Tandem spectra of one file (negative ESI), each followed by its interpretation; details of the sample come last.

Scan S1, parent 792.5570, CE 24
# abundant (over 30%)
283.2651 [C18H35O2-]	329.2495 [C22H33O2-]
# less abundant (10 to 30%)
255.2335 [C16H31O2-]	330.2528
# low abundance (up to 10%)
140.0109	284.2686	285.2594 [C21H33-]	480.3103 [C23H47NO7P-]	792.5582 [precursor]
Annotation: PE 18:0_22:5, C45H80NO8P, [M-H]-; phosphatidylethanolamine by its class-specific fragments. Elutes at 13.6 min.

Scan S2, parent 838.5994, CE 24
# abundant (over 30%)
301.2180 [C20H29O2-]	329.2493 [C22H33O2-]	778.5781 [C45H81NO7P-]
# less abundant (10 to 30%)
257.2285 [C19H29-]	302.2210	303.2339 [C20H31O2-]	494.3636 [C25H53NO6P-]	779.5816
# low abundance (up to 10%)
330.2537	466.3307 [C23H49NO6P-]
Annotation: Ion C47H85NO9P-, likely [M+HCOO]- of C46H84NO7P; structure open. Class: Glycerophospholipids. (p = 0.96). Elutes at 13.6 min.

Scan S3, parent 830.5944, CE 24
# abundant (over 30%)
281.2494 [C18H33O2-]
# less abundant (10 to 30%)
282.2527	770.5736 [C43H81NO8P-]
# low abundance (up to 10%)
771.5770
Annotation: [M+HCOO]- of PC 18:1_18:1, C44H84NO8P (rule-based lipid annotation). Elutes at 13.7 min.

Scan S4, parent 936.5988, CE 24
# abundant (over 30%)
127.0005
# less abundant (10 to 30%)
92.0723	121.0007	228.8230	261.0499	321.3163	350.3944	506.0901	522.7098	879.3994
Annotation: No confident match or formula. Elutes at 13.5 min.

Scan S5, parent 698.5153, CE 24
# abundant (over 30%)
279.2336 [C18H31O2-]
# less abundant (10 to 30%)
280.2372
# low abundance (up to 10%)
436.2843 [C21H43NO6P-]	698.5147 [precursor]
Annotation: Ion C39H73NO7P-, likely [M-H]- of C39H74NO7P; structure open. (p = 0.97). Elutes at 13.7 min.

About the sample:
Organism or sample type: Homo sapiens
Acquired on: Thermo Q Exactive Orbitrap
Material: cultured cells
Strain: THP1
Genotype: IFITM3 overexpression
Sample metadata: group: THP1 Oe-IFITM3; chromatography: Reversed phase; ACQUITY UPLC HSS T3 (150 x 2.1mm,1.8um)
Title: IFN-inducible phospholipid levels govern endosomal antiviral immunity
